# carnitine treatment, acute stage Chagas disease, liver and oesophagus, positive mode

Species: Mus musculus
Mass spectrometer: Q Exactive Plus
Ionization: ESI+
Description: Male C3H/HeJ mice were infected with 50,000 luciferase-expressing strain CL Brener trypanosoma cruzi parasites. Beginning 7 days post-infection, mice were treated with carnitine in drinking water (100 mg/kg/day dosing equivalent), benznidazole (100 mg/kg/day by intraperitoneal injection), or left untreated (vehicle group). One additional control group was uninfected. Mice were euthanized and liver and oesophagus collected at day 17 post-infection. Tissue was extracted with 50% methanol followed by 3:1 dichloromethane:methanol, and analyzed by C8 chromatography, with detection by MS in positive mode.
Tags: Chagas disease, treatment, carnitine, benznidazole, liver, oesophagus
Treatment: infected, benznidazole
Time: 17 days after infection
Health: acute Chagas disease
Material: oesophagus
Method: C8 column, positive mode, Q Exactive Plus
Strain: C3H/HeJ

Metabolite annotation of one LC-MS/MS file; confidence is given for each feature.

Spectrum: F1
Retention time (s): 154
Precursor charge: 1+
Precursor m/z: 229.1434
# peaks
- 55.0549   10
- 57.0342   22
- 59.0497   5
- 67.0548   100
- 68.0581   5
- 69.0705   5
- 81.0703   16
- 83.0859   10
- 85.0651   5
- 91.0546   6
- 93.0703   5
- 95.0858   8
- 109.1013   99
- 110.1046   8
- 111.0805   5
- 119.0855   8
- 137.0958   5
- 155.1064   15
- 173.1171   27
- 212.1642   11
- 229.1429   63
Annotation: Likely formula C12H20O4 ([M+H]+, ion C12H21O4+). Estimated probability 0.96.
Fragment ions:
  229.1429: precursor
  173.1171: C9H17O3+ (loss of C3H4O)
  155.1064: C9H15O2+ (loss of C3H6O2)
  137.0958: C9H13O+ (loss of C3H8O3)
  119.0855: C9H11+
  111.0805: C7H11O+
  109.1013: C8H13+
  95.0858: C7H11+
  93.0703: C7H9+
  91.0546: C7H7+
  85.0651: C5H9O+
  83.0859: C6H11+
  81.0703: C6H9+
  69.0705: C5H9+
  67.0548: C5H7+
  59.0497: C3H7O+
  57.0342: C3H5O+
  55.0549: C4H7+

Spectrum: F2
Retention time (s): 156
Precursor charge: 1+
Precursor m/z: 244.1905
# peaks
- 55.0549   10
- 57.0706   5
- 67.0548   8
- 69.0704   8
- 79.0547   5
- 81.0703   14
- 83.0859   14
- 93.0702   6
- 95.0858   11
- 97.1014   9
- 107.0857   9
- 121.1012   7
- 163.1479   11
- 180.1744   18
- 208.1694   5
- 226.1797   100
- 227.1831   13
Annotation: Likely formula C13H25NO3 ([M+H]+, ion C13H26NO3+). Class: Fatty Acyls. Estimated probability 0.98.
Fragment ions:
  226.1797: C13H24NO2+ (loss of H2O)
  208.1694: C13H22NO+ (loss of 2 H2O)
  180.1744: C12H22N+ (loss of CH2O2 + H2O)
  163.1479: C12H19+ (loss of CH7NO3)
  121.1012: C9H13+
  107.0857: C8H11+
  97.1014: C7H13+
  95.0858: C7H11+
  93.0702: C7H9+
  83.0859: C6H11+
  81.0703: C6H9+
  79.0547: C6H7+
  69.0704: C5H9+
  67.0548: C5H7+
  57.0706: C4H9+
  55.0549: C4H7+
Candidates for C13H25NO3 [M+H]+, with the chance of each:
  21% 13-amino-13-oxotridecanoic acid, NC(=O)CCCCCCCCCCCC(=O)O (in silico)
  79% other

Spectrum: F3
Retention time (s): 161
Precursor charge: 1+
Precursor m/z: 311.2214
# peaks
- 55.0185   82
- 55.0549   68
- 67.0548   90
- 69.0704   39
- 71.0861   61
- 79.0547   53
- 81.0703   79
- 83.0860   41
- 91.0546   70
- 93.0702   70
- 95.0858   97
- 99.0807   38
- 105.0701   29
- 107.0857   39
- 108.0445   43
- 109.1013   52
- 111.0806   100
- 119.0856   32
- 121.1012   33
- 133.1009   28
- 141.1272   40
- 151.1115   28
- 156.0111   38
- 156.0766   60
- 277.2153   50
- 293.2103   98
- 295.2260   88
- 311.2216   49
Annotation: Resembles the [M+H-H2O]+ spectrum of FA 18:2;O (m/z 279.2319); the precursor differs by +O2. That gives C18H31O4+. The formula is firmer than the structure.
Fragment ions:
  311.2216: precursor
  293.2103: C18H29O3+ (loss of H2O)
  133.1009: C10H13+
  121.1012: C9H13+
  119.0856: C9H11+
  111.0806: C7H11O+
  109.1013: C8H13+
  107.0857: C8H11+
  105.0701: C8H9+
  99.0807: C6H11O+
  95.0858: C7H11+
  93.0702: C7H9+
  91.0546: C7H7+
  83.0860: C6H11+
  81.0703: C6H9+
  79.0547: C6H7+
  71.0861: C5H11+
  69.0704: C5H9+
  67.0548: C5H7+
  55.0549: C4H7+
  55.0185: C3H3O+

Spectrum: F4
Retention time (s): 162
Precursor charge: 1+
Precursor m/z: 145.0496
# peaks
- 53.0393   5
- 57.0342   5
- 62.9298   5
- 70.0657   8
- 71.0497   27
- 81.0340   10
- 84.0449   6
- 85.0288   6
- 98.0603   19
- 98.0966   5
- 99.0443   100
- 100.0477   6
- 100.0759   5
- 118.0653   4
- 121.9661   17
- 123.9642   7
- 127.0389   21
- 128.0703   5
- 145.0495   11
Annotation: The ion is C6H9O4+. Estimated probability 1.00.
Fragment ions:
  145.0495: precursor
  127.0389: C6H7O3+ (loss of H2O)
  99.0443: C5H7O2+ (loss of CH2O2)
  85.0288: C4H5O2+ (loss of C2H4O2)
  81.0340: C5H5O+ (loss of CH2O2 + H2O)
  71.0497: C4H7O+ (loss of C2H2O3)
  57.0342: C3H5O+ (loss of C3H4O3)
  53.0393: C4H5+ (loss of C2H4O4)

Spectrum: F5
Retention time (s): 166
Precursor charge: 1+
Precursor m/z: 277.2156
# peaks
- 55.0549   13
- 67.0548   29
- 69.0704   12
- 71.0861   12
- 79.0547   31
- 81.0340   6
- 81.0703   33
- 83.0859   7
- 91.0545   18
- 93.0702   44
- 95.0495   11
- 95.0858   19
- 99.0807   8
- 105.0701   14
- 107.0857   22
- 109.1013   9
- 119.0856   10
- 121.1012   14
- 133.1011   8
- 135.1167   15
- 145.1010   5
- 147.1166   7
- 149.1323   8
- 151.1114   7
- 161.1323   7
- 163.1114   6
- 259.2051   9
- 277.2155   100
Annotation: The ion is C18H29O2+. Estimated probability 1.00.
Fragment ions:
  277.2155: precursor
  259.2051: C18H27O+ (loss of H2O)
  163.1114: C11H15O+
  161.1323: C12H17+
  151.1114: C10H15O+
  149.1323: C11H17+
  147.1166: C11H15+
  145.1010: C11H13+
  135.1167: C10H15+
  133.1011: C10H13+
  121.1012: C9H13+
  119.0856: C9H11+
  109.1013: C8H13+
  107.0857: C8H11+
  105.0701: C8H9+
  99.0807: C6H11O+
  95.0858: C7H11+
  95.0495: C6H7O+
  93.0702: C7H9+
  91.0545: C7H7+
  83.0859: C6H11+
  81.0703: C6H9+
  81.0340: C5H5O+
  79.0547: C6H7+
  71.0861: C5H11+
  69.0704: C5H9+
  67.0548: C5H7+
  55.0549: C4H7+

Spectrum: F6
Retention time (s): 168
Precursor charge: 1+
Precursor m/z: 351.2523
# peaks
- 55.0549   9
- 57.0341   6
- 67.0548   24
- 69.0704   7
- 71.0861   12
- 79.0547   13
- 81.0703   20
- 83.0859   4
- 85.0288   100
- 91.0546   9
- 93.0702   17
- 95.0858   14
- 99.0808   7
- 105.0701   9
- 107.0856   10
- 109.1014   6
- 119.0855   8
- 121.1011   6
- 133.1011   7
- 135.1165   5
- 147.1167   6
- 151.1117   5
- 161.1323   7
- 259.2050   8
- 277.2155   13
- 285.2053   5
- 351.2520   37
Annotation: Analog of FA 20:3;O2; mass difference +12.0000, +C. Ion C21H35O4+, neutral C21H34O4. The link is tentative.
Fragment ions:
  351.2520: precursor
  161.1323: C12H17+
  147.1167: C11H15+
  135.1165: C10H15+
  133.1011: C10H13+
  121.1011: C9H13+
  119.0855: C9H11+
  109.1014: C8H13+
  107.0856: C8H11+
  105.0701: C8H9+
  95.0858: C7H11+
  93.0702: C7H9+
  91.0546: C7H7+
  85.0288: C4H5O2+
  83.0859: C6H11+
  81.0703: C6H9+
  79.0547: C6H7+
  71.0861: C5H11+
  69.0704: C5H9+
  67.0548: C5H7+
  57.0341: C3H5O+
  55.0549: C4H7+

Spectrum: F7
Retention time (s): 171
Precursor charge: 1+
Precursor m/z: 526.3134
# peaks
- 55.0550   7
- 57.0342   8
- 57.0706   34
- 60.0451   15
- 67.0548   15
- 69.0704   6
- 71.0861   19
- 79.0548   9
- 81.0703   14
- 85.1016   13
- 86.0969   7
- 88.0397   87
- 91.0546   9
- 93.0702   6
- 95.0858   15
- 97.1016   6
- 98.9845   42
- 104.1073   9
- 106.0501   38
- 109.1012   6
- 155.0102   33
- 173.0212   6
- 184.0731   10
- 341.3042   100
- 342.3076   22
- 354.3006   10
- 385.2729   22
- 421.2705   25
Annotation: [M+H]+ of LPS 18:0, C24H48NO9P. Estimated probability 0.93.
Fragment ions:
  421.2705: C21H42O6P+
  385.2729: C18H42O6P+
  354.3006: C21H40NO3+
  341.3042: C21H41O3+
  184.0731: C5H15NO4P+
  173.0212: C3H10O6P+
  155.0102: C3H8O5P+
  109.1012: C8H13+
  106.0501: C3H8NO3+
  104.1073: C5H14NO+
  98.9845: H4O4P+
  97.1016: C7H13+
  95.0858: C7H11+
  93.0702: C7H9+
  91.0546: C7H7+
  88.0397: C3H6NO2+
  86.0969: C5H12N+
  85.1016: C6H13+
  81.0703: C6H9+
  79.0548: C6H7+
  71.0861: C5H11+
  69.0704: C5H9+
  67.0548: C5H7+
  60.0451: C2H6NO+
  57.0706: C4H9+
  57.0342: C3H5O+
  55.0550: C4H7+

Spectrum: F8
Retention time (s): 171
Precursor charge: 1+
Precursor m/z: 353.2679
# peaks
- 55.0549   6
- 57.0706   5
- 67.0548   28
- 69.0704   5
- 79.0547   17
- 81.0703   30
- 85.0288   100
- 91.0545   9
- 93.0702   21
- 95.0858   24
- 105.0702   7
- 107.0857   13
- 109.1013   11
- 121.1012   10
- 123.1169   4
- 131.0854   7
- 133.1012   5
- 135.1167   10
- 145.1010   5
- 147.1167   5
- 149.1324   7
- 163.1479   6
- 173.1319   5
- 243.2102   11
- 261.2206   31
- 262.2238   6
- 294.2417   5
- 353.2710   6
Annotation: The ion is C21H37O4+. Estimated probability 1.00.
Fragment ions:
  353.2710: precursor
  261.2206: C18H29O+ (loss of C3H8O3)
  243.2102: C18H27+
  173.1319: C13H17+
  163.1479: C12H19+
  149.1324: C11H17+
  147.1167: C11H15+
  145.1010: C11H13+
  135.1167: C10H15+
  133.1012: C10H13+
  131.0854: C10H11+
  123.1169: C9H15+
  121.1012: C9H13+
  109.1013: C8H13+
  107.0857: C8H11+
  105.0702: C8H9+
  95.0858: C7H11+
  93.0702: C7H9+
  91.0545: C7H7+
  85.0288: C4H5O2+
  81.0703: C6H9+
  79.0547: C6H7+
  69.0704: C5H9+
  67.0548: C5H7+
  57.0706: C4H9+
  55.0549: C4H7+

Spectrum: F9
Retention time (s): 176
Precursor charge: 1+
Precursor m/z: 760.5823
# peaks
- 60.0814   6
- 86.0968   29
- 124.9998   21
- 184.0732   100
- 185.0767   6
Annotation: Level 3: PC 34:1 | C42H82NO8P | [M+H]+. Sum composition; the individual chains are not resolved.
Fragment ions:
  184.0732: C5H15NO4P+
  124.9998: C2H6O4P+
  86.0968: C5H12N+
  60.0814: C3H10N+

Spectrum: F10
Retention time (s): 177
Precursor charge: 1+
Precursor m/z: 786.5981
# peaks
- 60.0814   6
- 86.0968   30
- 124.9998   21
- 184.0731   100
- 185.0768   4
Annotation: Lipid: PC 36:2 (C44H84NO8P, [M+H]+). Sum composition; the individual chains are not resolved.
Fragment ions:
  184.0731: C5H15NO4P+
  124.9998: C2H6O4P+
  86.0968: C5H12N+
  60.0814: C3H10N+

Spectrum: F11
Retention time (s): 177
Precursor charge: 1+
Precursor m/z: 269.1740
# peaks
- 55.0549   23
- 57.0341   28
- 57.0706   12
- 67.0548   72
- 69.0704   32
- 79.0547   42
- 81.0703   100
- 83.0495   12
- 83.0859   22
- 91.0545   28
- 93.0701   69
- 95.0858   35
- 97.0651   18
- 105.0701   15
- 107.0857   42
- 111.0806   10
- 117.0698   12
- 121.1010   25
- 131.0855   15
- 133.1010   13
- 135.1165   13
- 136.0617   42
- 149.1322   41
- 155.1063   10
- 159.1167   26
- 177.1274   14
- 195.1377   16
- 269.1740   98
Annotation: The ion is C15H25O4+. Estimated probability 1.00.
Fragment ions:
  269.1740: precursor
  195.1377: C12H19O2+ (loss of C3H6O2)
  177.1274: C12H17O+ (loss of C3H8O3)
  159.1167: C12H15+
  155.1063: C9H15O2+
  149.1322: C11H17+
  135.1165: C10H15+
  133.1010: C10H13+
  131.0855: C10H11+
  121.1010: C9H13+
  117.0698: C9H9+
  111.0806: C7H11O+
  107.0857: C8H11+
  105.0701: C8H9+
  97.0651: C6H9O+
  95.0858: C7H11+
  93.0701: C7H9+
  91.0545: C7H7+
  83.0859: C6H11+
  83.0495: C5H7O+
  81.0703: C6H9+
  79.0547: C6H7+
  69.0704: C5H9+
  67.0548: C5H7+
  57.0706: C4H9+
  57.0341: C3H5O+
  55.0549: C4H7+

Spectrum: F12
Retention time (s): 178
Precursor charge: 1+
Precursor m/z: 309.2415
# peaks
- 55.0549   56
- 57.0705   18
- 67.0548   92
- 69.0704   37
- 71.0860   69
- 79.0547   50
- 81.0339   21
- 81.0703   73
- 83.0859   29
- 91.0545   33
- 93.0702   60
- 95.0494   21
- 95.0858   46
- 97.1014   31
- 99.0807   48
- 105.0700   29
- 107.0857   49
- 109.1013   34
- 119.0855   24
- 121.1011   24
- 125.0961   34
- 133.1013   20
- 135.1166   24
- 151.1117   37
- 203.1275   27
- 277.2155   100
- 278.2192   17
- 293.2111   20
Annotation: The ion is C19H33O3+. Class: Fatty Acyls. Estimated probability 1.00.
Fragment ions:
  293.2111: C18H29O3+ (loss of CH4)
  277.2155: C18H29O2+ (loss of CH4O)
  151.1117: C10H15O+
  135.1166: C10H15+
  133.1013: C10H13+
  125.0961: C8H13O+
  121.1011: C9H13+
  119.0855: C9H11+
  109.1013: C8H13+
  107.0857: C8H11+
  105.0700: C8H9+
  99.0807: C6H11O+
  97.1014: C7H13+
  95.0858: C7H11+
  95.0494: C6H7O+
  93.0702: C7H9+
  91.0545: C7H7+
  83.0859: C6H11+
  81.0703: C6H9+
  81.0339: C5H5O+
  79.0547: C6H7+
  71.0860: C5H11+
  69.0704: C5H9+
  67.0548: C5H7+
  57.0705: C4H9+
  55.0549: C4H7+

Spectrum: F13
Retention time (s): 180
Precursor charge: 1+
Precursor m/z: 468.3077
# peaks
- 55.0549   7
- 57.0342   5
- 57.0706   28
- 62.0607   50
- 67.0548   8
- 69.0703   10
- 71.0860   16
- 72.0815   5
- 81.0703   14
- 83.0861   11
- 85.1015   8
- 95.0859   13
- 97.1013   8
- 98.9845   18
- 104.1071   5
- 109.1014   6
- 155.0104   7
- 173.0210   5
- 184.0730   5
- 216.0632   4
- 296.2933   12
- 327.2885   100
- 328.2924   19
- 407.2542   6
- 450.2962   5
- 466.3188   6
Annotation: The ion is C22H47NO7P+. Class: Glycerophospholipids. Estimated probability 1.00.
Fragment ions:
  450.2962: C22H45NO6P+ (loss of H2O)
  407.2542: C20H40O6P+ (loss of C2H7NO)
  327.2885: C20H39O3+
  216.0632: C5H15NO6P+
  184.0730: C5H15NO4P+
  173.0210: C3H10O6P+
  155.0104: C3H8O5P+
  109.1014: C8H13+
  104.1071: C5H14NO+
  98.9845: H4O4P+
  97.1013: C7H13+
  95.0859: C7H11+
  85.1015: C6H13+
  83.0861: C6H11+
  81.0703: C6H9+
  72.0815: C4H10N+
  71.0860: C5H11+
  69.0703: C5H9+
  67.0548: C5H7+
  62.0607: C2H8NO+
  57.0706: C4H9+
  57.0342: C3H5O+
  55.0549: C4H7+

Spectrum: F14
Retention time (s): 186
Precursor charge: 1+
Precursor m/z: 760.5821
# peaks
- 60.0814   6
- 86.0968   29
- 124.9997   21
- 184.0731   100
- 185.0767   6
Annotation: Lipid: PC 34:1 (C42H82NO8P, [M+H]+). Sum composition; the individual chains are not resolved.
Fragment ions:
  184.0731: C5H15NO4P+
  124.9997: C2H6O4P+
  86.0968: C5H12N+
  60.0814: C3H10N+

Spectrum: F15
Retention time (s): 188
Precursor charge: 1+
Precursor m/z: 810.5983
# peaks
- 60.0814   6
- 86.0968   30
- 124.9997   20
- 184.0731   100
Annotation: phosphatidylcholine; PC 38:4; C46H84NO8P; [M+H]+.
Fragment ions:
  184.0731: C5H15NO4P+
  124.9997: C2H6O4P+
  86.0968: C5H12N+
  60.0814: C3H10N+

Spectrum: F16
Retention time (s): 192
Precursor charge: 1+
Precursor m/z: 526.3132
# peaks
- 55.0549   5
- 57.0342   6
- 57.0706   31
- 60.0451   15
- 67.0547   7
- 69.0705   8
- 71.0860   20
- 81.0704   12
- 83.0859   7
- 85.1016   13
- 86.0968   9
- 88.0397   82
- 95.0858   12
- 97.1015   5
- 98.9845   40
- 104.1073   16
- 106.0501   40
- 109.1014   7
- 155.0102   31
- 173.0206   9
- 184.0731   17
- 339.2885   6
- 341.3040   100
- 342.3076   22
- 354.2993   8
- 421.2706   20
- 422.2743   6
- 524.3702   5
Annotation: [M+H]+ of LPS 18:0, C24H48NO9P. Estimated probability 0.94.
Fragment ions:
  421.2706: C21H42O6P+
  354.2993: C21H40NO3+
  341.3040: C21H41O3+
  339.2885: C21H39O3+
  184.0731: C5H15NO4P+
  173.0206: C3H10O6P+
  155.0102: C3H8O5P+
  109.1014: C8H13+
  106.0501: C3H8NO3+
  104.1073: C5H14NO+
  98.9845: H4O4P+
  97.1015: C7H13+
  95.0858: C7H11+
  88.0397: C3H6NO2+
  86.0968: C5H12N+
  85.1016: C6H13+
  83.0859: C6H11+
  81.0704: C6H9+
  71.0860: C5H11+
  69.0705: C5H9+
  67.0547: C5H7+
  60.0451: C2H6NO+
  57.0706: C4H9+
  57.0342: C3H5O+
  55.0549: C4H7+

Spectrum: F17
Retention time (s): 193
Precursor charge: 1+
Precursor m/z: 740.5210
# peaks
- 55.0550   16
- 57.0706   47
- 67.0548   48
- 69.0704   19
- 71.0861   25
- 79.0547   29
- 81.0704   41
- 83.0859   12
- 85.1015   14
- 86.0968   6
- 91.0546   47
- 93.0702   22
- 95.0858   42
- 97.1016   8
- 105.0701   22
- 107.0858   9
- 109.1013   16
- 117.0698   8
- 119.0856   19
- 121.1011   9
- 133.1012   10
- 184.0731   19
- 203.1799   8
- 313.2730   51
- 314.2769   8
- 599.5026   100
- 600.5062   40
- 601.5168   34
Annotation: The ion is C41H75NO8P+. Class: Glycerophospholipids. Estimated probability 1.00.
Fragment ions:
  601.5168: C39H69O4+
  599.5026: C39H67O4+
  313.2730: C19H37O3+
  203.1799: C15H23+
  184.0731: C5H15NO4P+
  133.1012: C10H13+
  121.1011: C9H13+
  119.0856: C9H11+
  117.0698: C9H9+
  109.1013: C8H13+
  107.0858: C8H11+
  105.0701: C8H9+
  97.1016: C7H13+
  95.0858: C7H11+
  93.0702: C7H9+
  91.0546: C7H7+
  86.0968: C5H12N+
  85.1015: C6H13+
  83.0859: C6H11+
  81.0704: C6H9+
  79.0547: C6H7+
  71.0861: C5H11+
  69.0704: C5H9+
  67.0548: C5H7+
  57.0706: C4H9+
  55.0550: C4H7+

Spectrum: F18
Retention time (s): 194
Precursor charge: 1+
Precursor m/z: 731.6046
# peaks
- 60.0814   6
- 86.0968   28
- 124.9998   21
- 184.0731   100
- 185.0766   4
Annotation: [M+H]+ of SM 36:1;O2, C41H83N2O6P (rule-based lipid annotation). Only the total of carbons and double bonds is known.
Fragment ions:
  184.0731: C5H15NO4P+
  124.9998: C2H6O4P+
  86.0968: C5H12N+
  60.0814: C3H10N+

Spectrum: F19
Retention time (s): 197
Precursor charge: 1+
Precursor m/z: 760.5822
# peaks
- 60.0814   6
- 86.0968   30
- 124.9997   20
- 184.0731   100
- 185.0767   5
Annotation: Level 3: PC 34:1 | C42H82NO8P | [M+H]+. Sum composition; the individual chains are not resolved.
Fragment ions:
  184.0731: C5H15NO4P+
  124.9997: C2H6O4P+
  86.0968: C5H12N+
  60.0814: C3H10N+

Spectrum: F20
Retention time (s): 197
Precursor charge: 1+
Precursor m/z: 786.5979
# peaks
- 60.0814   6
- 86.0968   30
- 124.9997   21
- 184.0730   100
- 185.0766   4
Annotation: PC 36:2, C44H84NO8P, [M+H]+; phosphatidylcholine by its class-specific fragments.
Fragment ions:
  184.0730: C5H15NO4P+
  124.9997: C2H6O4P+
  86.0968: C5H12N+
  60.0814: C3H10N+

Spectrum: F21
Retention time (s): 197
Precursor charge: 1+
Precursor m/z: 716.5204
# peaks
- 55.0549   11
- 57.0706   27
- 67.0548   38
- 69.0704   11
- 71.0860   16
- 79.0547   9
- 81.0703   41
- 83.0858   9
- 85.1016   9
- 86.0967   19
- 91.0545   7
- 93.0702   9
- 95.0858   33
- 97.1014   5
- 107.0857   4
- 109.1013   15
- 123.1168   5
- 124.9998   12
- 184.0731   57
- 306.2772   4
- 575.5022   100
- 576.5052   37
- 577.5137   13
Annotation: The ion is C39H75NO8P+. Class: Glycerophospholipids. Estimated probability 1.00.
Fragment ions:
  575.5022: C37H67O4+
  184.0731: C5H15NO4P+
  124.9998: C2H6O4P+
  123.1168: C9H15+
  109.1013: C8H13+
  107.0857: C8H11+
  97.1014: C7H13+
  95.0858: C7H11+
  93.0702: C7H9+
  91.0545: C7H7+
  86.0967: C5H12N+
  85.1016: C6H13+
  83.0858: C6H11+
  81.0703: C6H9+
  79.0547: C6H7+
  71.0860: C5H11+
  69.0704: C5H9+
  67.0548: C5H7+
  57.0706: C4H9+
  55.0549: C4H7+

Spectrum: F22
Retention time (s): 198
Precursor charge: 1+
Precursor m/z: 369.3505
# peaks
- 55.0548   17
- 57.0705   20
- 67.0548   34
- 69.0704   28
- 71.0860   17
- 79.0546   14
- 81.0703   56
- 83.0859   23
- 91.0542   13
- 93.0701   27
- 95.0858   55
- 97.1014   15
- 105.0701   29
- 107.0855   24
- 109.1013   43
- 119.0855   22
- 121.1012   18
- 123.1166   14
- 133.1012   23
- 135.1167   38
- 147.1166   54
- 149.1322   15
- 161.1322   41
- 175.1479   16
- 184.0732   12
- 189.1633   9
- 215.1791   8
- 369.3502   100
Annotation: The ion is C27H45+. Class: Steroids and steroid derivatives. Estimated probability 1.00.
Fragment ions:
  369.3502: precursor
  215.1791: C16H23+
  189.1633: C14H21+
  175.1479: C13H19+
  161.1322: C12H17+
  149.1322: C11H17+
  147.1166: C11H15+
  135.1167: C10H15+
  133.1012: C10H13+
  123.1166: C9H15+
  121.1012: C9H13+
  119.0855: C9H11+
  109.1013: C8H13+
  107.0855: C8H11+
  105.0701: C8H9+
  97.1014: C7H13+
  95.0858: C7H11+
  93.0701: C7H9+
  91.0542: C7H7+
  83.0859: C6H11+
  81.0703: C6H9+
  79.0546: C6H7+
  71.0860: C5H11+
  69.0704: C5H9+
  67.0548: C5H7+
  57.0705: C4H9+
  55.0548: C4H7+
